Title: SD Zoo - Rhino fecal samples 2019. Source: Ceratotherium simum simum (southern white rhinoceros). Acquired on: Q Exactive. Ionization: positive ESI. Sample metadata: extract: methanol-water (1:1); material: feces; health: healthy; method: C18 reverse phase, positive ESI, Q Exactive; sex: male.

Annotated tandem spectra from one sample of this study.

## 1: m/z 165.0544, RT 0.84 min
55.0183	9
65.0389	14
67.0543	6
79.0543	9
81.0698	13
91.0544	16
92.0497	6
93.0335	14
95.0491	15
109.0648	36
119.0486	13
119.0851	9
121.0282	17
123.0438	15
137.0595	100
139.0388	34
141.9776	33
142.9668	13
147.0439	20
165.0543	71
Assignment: Composition C9H9O3+; not identified further. (p = 0.99).
Peaks: m/z 55.0183 C3H3O+ loss of C6H6O2; m/z 65.0389 C5H5+ loss of C4H4O3; m/z 67.0543 C5H7+ loss of C4H2O3; m/z 79.0543 C6H7+ loss of C3H2O3; m/z 81.0698 C6H9+ loss of C3O3; m/z 91.0544 C7H7+ loss of C2H2O3; m/z 93.0335 C6H5O+ loss of C3H4O2; m/z 95.0491 C6H7O+ loss of C3H2O2; m/z 109.0648 C7H9O+ loss of C2O2; m/z 119.0486 C8H7O+ loss of CH2O2; m/z 121.0282 C7H5O2+ loss of C2H4O; m/z 123.0438 C7H7O2+ loss of C2H2O; m/z 137.0595 C8H9O2+ loss of CO; m/z 139.0388 C7H7O3+ loss of C2H2; m/z 147.0439 C9H7O2+ loss of H2O; m/z 165.0543 C9H9O3+ (precursor)

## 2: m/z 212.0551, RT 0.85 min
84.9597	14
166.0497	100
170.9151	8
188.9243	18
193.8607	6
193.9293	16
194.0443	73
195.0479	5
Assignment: C9H10NO5+; most likely C9H9NO5 as [M+H]+. No structure assigned. (p = 0.99).
Peaks: m/z 166.0497 C8H8NO3+ loss of CH2O2; m/z 194.0443 C9H8NO4+ loss of H2O
Candidates for C9H9NO5 [M+H]+, with the chance of each: 0.35 DIMBOA, COc1ccc2c(c1)OC(O)C(=O)N2O; 0.04 4-(3,5-dihydroxy-2-pyridinyl)-4-oxobutanoic acid, O=C(O)CCC(=O)c1ncc(O)cc1O; 0.03 O=C(O)CNc1cc(C(=O)O)ccc1O (in silico); 0.58 none of these

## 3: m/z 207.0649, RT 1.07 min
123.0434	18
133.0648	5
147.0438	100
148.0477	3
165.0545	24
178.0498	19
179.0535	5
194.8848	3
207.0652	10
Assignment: Composition C11H11O4+; not identified further. (p = 1.00).
Peaks: m/z 123.0434 C7H7O2+ loss of C4H4O2; m/z 133.0648 C9H9O+ loss of C2H2O3; m/z 147.0438 C9H7O2+ loss of C2H4O2; m/z 165.0545 C9H9O3+ loss of C2H2O; m/z 207.0652 C11H11O4+ (precursor)
Candidates for C11H10O4 [M+H]+, with the chance of each: 0.12 Cinnamic acid, p-hydroxy-, acetate, CC(=O)Oc1ccc(C=CC(=O)O)cc1; 0.03 acetyl (E)-3-(4-hydroxyphenyl)prop-2-enoate, CC(=O)OC(=O)C=Cc1ccc(O)cc1; 0.85 none of these

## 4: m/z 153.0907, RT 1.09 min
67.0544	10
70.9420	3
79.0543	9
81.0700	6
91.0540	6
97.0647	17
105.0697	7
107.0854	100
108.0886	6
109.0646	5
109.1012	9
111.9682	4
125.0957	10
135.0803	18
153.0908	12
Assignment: Composition C9H13O2+; not identified further. (p = 1.00).
Peaks: m/z 67.0544 C5H7+ loss of C4H6O2; m/z 79.0543 C6H7+ loss of C3H6O2; m/z 81.0700 C6H9+ loss of C3H4O2; m/z 91.0540 C7H7+ loss of C2H6O2; m/z 97.0647 C6H9O+ loss of C3H4O; m/z 105.0697 C8H9+ loss of CH4O2; m/z 107.0854 C8H11+ loss of CH2O2; m/z 109.0646 C7H9O+ loss of C2H4O; m/z 109.1012 C8H13+ loss of CO2; m/z 125.0957 C8H13O+ loss of CO; m/z 135.0803 C9H11O+ loss of H2O; m/z 153.0908 C9H13O2+ (precursor)

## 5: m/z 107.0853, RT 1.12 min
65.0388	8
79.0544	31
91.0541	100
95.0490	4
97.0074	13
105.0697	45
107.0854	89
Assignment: Composition C8H11+; not identified further. (p = 1.00) Possibly an in-source product of 4.
Peaks: m/z 65.0388 C5H5+ loss of C3H6; m/z 79.0544 C6H7+ loss of C2H4; m/z 91.0541 C7H7+ loss of CH4; m/z 107.0854 C8H11+ (precursor)

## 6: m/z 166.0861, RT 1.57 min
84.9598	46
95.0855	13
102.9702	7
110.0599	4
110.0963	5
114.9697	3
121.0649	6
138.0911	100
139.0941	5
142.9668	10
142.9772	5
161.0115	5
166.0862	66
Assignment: Composition C9H12NO2+; not identified further. (p = 0.99).
Peaks: m/z 95.0855 C7H11+ loss of C2HNO2; m/z 110.0963 C7H12N+ loss of C2O2; m/z 121.0649 C8H9O+ loss of CH3NO; m/z 138.0911 C8H12NO+ loss of CO; m/z 166.0862 C9H12NO2+ (precursor)

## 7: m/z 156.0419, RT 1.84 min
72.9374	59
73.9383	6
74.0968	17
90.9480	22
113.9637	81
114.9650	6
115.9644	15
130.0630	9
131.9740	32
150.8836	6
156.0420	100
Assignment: Unassigned.

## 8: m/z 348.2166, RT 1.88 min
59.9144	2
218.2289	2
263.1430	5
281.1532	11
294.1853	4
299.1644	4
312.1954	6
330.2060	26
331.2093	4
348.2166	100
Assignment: C20H30NO4+; most likely C20H29NO4 as [M+H]+. No structure assigned. (p = 0.89).
Peaks: m/z 263.1430 C19H19O+ loss of CH11NO3; m/z 281.1532 C19H21O2+ loss of CH9NO2; m/z 294.1853 C20H24NO+ loss of 3 H2O; m/z 299.1644 C19H23O3+ loss of CH7NO; m/z 312.1954 C20H26NO2+ loss of 2 H2O; m/z 330.2060 C20H28NO3+ loss of H2O; m/z 348.2166 C20H30NO4+ (precursor)

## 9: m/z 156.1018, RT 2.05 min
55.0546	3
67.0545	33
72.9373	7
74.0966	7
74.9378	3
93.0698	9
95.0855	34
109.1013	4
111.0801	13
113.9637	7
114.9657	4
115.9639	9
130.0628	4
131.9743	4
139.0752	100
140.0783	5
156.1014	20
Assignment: Composition C8H14NO2+; not identified further. (p = 0.99).
Peaks: m/z 67.0545 C5H7+ loss of C3H7NO2; m/z 74.0966 C4H12N+ loss of C4H2O2; m/z 93.0698 C7H9+ loss of CH5NO2; m/z 95.0855 C7H11+ loss of CH3NO2; m/z 111.0801 C7H11O+ loss of CH3NO; m/z 139.0752 C8H11O2+ loss of NH3; m/z 156.1014 C8H14NO2+ (precursor)

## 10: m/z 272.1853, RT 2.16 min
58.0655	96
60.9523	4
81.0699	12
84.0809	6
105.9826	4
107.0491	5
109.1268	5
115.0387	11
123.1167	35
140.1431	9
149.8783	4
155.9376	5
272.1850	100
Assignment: C14H26NO4+; most likely C14H25NO4 as [M+H]+. No structure assigned. (p = 0.97).
Peaks: m/z 58.0655 C3H8N+; m/z 81.0699 C6H9+ loss of C8H17NO4; m/z 84.0809 C5H10N+ loss of C9H16O4; m/z 107.0491 C7H7O+ loss of C7H19NO3; m/z 115.0387 C5H7O3+ loss of C9H19NO; m/z 123.1167 C9H15+ loss of C5H11NO4; m/z 140.1431 C9H18N+ loss of C5H8O4; m/z 272.1850 C14H26NO4+ (precursor)
Candidates for C14H25NO4 [M+H]+, with the chance of each: 0.25 COC(=O)CCC(=O)OC1CC(C)(C)NC(C)(C)C1; 0.23 CC1(C)CC(OC(=O)CCCC(=O)O)CC(C)(C)N1; 0.04 CC(CC(=O)OC1CC(C)(C)NC(C)(C)C1)C(=O)O; 0.48 none of these

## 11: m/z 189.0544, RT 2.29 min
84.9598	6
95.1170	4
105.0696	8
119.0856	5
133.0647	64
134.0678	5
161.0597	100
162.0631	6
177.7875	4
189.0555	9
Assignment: Composition C11H9O3+; not identified further. (p = 1.00).
Peaks: m/z 105.0696 C8H9+ loss of C3O3; m/z 133.0647 C9H9O+ loss of C2O2; m/z 161.0597 C10H9O2+ loss of CO; m/z 189.0555 C11H9O3+ (precursor)

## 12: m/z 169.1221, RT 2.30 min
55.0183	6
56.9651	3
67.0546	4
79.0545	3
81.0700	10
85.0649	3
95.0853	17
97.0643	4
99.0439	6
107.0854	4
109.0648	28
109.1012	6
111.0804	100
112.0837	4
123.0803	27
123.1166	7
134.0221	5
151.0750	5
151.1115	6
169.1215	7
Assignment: Composition C10H17O2+; not identified further. (p = 1.00).
Peaks: m/z 55.0183 C3H3O+ loss of C7H14O; m/z 81.0700 C6H9+ loss of C4H8O2; m/z 95.0853 C7H11+ loss of C3H6O2; m/z 97.0643 C6H9O+ loss of C4H8O; m/z 99.0439 C5H7O2+ loss of C5H10; m/z 107.0854 C8H11+ loss of C2H6O2; m/z 109.0648 C7H9O+ loss of C3H8O; m/z 109.1012 C8H13+ loss of C2H4O2; m/z 111.0804 C7H11O+ loss of C3H6O; m/z 123.0803 C8H11O+ loss of C2H6O; m/z 123.1166 C9H15+ loss of CH2O2; m/z 151.1115 C10H15O+ loss of H2O; m/z 169.1215 C10H17O2+ (precursor)

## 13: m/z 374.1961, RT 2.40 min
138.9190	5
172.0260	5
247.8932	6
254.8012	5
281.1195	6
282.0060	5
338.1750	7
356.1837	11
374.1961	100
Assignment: Not annotated.

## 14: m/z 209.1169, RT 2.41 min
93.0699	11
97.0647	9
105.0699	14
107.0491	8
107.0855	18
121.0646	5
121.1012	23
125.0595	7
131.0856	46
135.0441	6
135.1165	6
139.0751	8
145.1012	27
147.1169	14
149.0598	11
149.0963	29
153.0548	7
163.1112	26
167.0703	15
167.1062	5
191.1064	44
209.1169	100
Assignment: Composition C12H17O3+; not identified further. (p = 1.00).
Peaks: m/z 93.0699 C7H9+ loss of C5H8O3; m/z 97.0647 C6H9O+ loss of C6H8O2; m/z 105.0699 C8H9+ loss of C4H8O3; m/z 107.0491 C7H7O+ loss of C5H10O2; m/z 107.0855 C8H11+ loss of C4H6O3; m/z 121.0646 C8H9O+ loss of C4H8O2; m/z 121.1012 C9H13+ loss of C3H4O3; m/z 125.0595 C7H9O2+ loss of C5H8O; m/z 131.0856 C10H11+ loss of C2H6O3; m/z 135.0441 C8H7O2+ loss of C4H10O; m/z 135.1165 C10H15+ loss of C2H2O3; m/z 139.0751 C8H11O2+ loss of C4H6O; m/z 145.1012 C11H13+ loss of CH2O2 + H2O; m/z 147.1169 C11H15+ loss of CH2O3; m/z 149.0598 C9H9O2+ loss of C3H8O; m/z 149.0963 C10H13O+ loss of C2H4O2; m/z 153.0548 C8H9O3+ loss of C4H8; m/z 163.1112 C11H15O+ loss of CH2O2; m/z 167.0703 C9H11O3+ loss of C3H6; m/z 167.1062 C10H15O2+ loss of C2H2O; m/z 191.1064 C12H15O2+ loss of H2O; m/z 209.1169 C12H17O3+ (precursor)

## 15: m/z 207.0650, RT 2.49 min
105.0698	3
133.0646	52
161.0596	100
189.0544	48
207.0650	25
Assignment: C11H11O4+; most likely C11H10O4 as [M+H]+. No structure assigned. (p = 0.87).
Peaks: m/z 133.0646 C9H9O+ loss of C2H2O3; m/z 161.0596 C10H9O2+ loss of CH2O2; m/z 189.0544 C11H9O3+ loss of H2O; m/z 207.0650 C11H11O4+ (precursor)

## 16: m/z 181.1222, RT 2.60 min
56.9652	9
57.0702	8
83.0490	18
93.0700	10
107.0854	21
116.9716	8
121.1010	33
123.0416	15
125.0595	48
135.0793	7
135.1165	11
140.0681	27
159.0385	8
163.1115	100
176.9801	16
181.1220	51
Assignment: C11H17O2+; most likely C11H16O2 as [M+H]+. No structure assigned. (p = 0.86).
Peaks: m/z 57.0702 C4H9+ loss of C7H8O2; m/z 83.0490 C5H7O+ loss of C6H10O; m/z 93.0700 C7H9+ loss of C4H8O2; m/z 107.0854 C8H11+ loss of C3H6O2; m/z 121.1010 C9H13+ loss of C2H4O2; m/z 125.0595 C7H9O2+ loss of C4H8; m/z 135.0793 C9H11O+ loss of C2H6O; m/z 135.1165 C10H15+ loss of CH2O2; m/z 163.1115 C11H15O+ loss of H2O; m/z 181.1220 C11H17O2+ (precursor)
Candidates for C11H16O2 [M+H]+, with the chance of each: 0.30 Dihydroactinidiolide, CC1(C)CCCC2(C)OC(=O)C=C12; 0.05 4-(4-methylpent-3-enyl)-2,3-dihydropyran-6-one, CC(C)=CCCC1=CC(=O)OCC1; 0.65 none of these

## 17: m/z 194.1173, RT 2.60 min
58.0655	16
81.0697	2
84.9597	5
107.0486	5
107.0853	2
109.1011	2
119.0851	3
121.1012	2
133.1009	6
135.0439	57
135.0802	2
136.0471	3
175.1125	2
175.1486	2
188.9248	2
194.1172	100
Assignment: Composition C11H16NO2+; not identified further. (p = 1.00).
Peaks: m/z 58.0655 C3H8N+ loss of C8H8O2; m/z 107.0486 C7H7O+ loss of C4H9NO; m/z 109.1011 C8H13+ loss of C3H3NO2; m/z 119.0851 C9H11+ loss of C2H5NO2; m/z 133.1009 C10H13+ loss of CH3NO2; m/z 135.0439 C8H7O2+ loss of C3H9N; m/z 194.1172 C11H16NO2+ (precursor)
Candidates for C11H16NO2 [M]+, with the chance of each: 0.30 (4-carboxyphenyl)methyl-trimethylazanium, C[N+](C)(C)Cc1ccc(C(=O)O)cc1; 0.70 none of these

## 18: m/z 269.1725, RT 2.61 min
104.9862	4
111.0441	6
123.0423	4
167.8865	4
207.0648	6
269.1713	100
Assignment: Unknown.

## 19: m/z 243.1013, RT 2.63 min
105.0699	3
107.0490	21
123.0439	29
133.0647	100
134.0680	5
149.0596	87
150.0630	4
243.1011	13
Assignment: Level 3: C15H14O3 | [M+H]+ | Equol or isomer | C1c2ccc(O)cc2OCC1c1ccc(O)cc1.
Peaks: m/z 105.0699 C8H9+ loss of C7H6O3; m/z 107.0490 C7H7O+ loss of C8H8O2; m/z 123.0439 C7H7O2+ loss of C8H8O; m/z 133.0647 C9H9O+ loss of C6H6O2; m/z 149.0596 C9H9O2+ loss of C6H6O; m/z 243.1011 C15H15O3+ (precursor)

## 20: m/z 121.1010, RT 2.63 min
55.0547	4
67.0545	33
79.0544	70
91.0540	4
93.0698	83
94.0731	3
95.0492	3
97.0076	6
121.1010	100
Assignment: Composition C9H13+; not identified further. (p = 1.00).
Peaks: m/z 55.0547 C4H7+ loss of C5H6; m/z 67.0545 C5H7+ loss of C4H6; m/z 79.0544 C6H7+ loss of C3H6; m/z 91.0540 C7H7+ loss of C2H6; m/z 93.0698 C7H9+ loss of C2H4; m/z 121.1010 C9H13+ (precursor)

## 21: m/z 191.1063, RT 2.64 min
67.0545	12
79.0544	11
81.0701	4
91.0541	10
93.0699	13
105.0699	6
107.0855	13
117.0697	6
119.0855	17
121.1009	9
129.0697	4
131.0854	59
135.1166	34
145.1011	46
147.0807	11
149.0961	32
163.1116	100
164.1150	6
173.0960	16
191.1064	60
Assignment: Composition C12H15O2+; not identified further. (p = 1.00).
Peaks: m/z 67.0545 C5H7+ loss of C7H8O2; m/z 79.0544 C6H7+ loss of C6H8O2; m/z 91.0541 C7H7+ loss of C5H8O2; m/z 93.0699 C7H9+ loss of C5H6O2; m/z 105.0699 C8H9+ loss of C4H6O2; m/z 107.0855 C8H11+ loss of C4H4O2; m/z 117.0697 C9H9+ loss of C3H6O2; m/z 119.0855 C9H11+ loss of C3H4O2; m/z 121.1009 C9H13+ loss of C3H2O2; m/z 129.0697 C10H9+ loss of C2H6O2; m/z 131.0854 C10H11+ loss of C2H4O2; m/z 135.1166 C10H15+ loss of C2O2; m/z 145.1011 C11H13+ loss of CH2O2; m/z 147.0807 C10H11O+ loss of C2H4O; m/z 149.0961 C10H13O+ loss of C2H2O; m/z 163.1116 C11H15O+ loss of CO; m/z 173.0960 C12H13O+ loss of H2O; m/z 191.1064 C12H15O2+ (precursor)

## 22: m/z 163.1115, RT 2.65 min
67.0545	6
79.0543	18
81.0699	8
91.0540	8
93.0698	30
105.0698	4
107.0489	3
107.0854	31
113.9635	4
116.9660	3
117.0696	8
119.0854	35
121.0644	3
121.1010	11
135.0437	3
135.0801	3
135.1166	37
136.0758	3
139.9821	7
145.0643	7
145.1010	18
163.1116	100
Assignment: Composition C11H15O+; not identified further. (p = 1.00).
Peaks: m/z 67.0545 C5H7+ loss of C6H8O; m/z 79.0543 C6H7+ loss of C5H8O; m/z 81.0699 C6H9+ loss of C5H6O; m/z 91.0540 C7H7+ loss of C4H8O; m/z 93.0698 C7H9+ loss of C4H6O; m/z 105.0698 C8H9+ loss of C3H6O; m/z 107.0489 C7H7O+ loss of C4H8; m/z 107.0854 C8H11+ loss of C3H4O; m/z 117.0696 C9H9+ loss of C2H6O; m/z 119.0854 C9H11+ loss of C2H4O; m/z 121.0644 C8H9O+ loss of C3H6; m/z 121.1010 C9H13+ loss of C2H2O; m/z 135.0801 C9H11O+ loss of C2H4; m/z 135.1166 C10H15+ loss of CO; m/z 145.1010 C11H13+ loss of H2O; m/z 163.1116 C11H15O+ (precursor)

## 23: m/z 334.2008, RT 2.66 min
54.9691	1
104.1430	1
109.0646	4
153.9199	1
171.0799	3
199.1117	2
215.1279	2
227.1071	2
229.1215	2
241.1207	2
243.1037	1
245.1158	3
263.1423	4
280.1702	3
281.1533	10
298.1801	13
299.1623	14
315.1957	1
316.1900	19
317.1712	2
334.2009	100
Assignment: Composition C19H28NO4+; not identified further. (p = 0.99).
Peaks: m/z 109.0646 C7H9O+; m/z 171.0799 C12H11O+ loss of C7H17NO3; m/z 199.1117 C14H15O+ loss of C5H13NO3; m/z 215.1279 C11H19O4+ loss of C8H9N; m/z 229.1215 C15H17O2+ loss of C4H11NO2; m/z 263.1423 C19H19O+ loss of H9NO3; m/z 280.1702 C19H22NO+ loss of 3 H2O; m/z 281.1533 C19H21O2+ loss of 2 H2O + NH3; m/z 298.1801 C19H24NO2+ loss of 2 H2O; m/z 316.1900 C19H26NO3+ loss of H2O; m/z 334.2009 C19H28NO4+ (precursor)

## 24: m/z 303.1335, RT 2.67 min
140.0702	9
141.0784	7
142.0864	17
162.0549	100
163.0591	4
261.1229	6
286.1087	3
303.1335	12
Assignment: C16H19N2O4+; most likely C16H18N2O4 as [M+H]+. No structure assigned. (p = 0.84).
Peaks: m/z 140.0702 C7H10NO2+ loss of C9H9NO2; m/z 142.0864 C7H12NO2+ loss of C9H7NO2; m/z 162.0549 C9H8NO2+ loss of C7H11NO2; m/z 261.1229 C14H17N2O3+ loss of C2H2O; m/z 303.1335 C16H19N2O4+ (precursor)

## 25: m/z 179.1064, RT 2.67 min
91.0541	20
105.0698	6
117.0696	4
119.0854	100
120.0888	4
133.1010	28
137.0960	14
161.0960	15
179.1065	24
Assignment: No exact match. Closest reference: 3-hydroxy-4,6-nonadienoic acid, CCC=CC=CC(O)CC(=O)O ([M+H-H2O]+ 153.0910), shifted by +26.0157 (+C2H2). (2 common, 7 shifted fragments) That gives C11H15O2+. Suggests C2H2 more (two carbons and a double bond). The scaffold is a hypothesis.
Peaks: m/z 91.0541 C7H7+ loss of C4H8O2; m/z 105.0698 C8H9+ loss of C3H6O2; m/z 117.0696 C9H9+ loss of C2H6O2; m/z 119.0854 C9H11+ loss of C2H4O2; m/z 133.1010 C10H13+ loss of CH2O2; m/z 137.0960 C9H13O+ loss of C2H2O; m/z 161.0960 C11H13O+ loss of H2O; m/z 179.1065 C11H15O2+ (precursor)
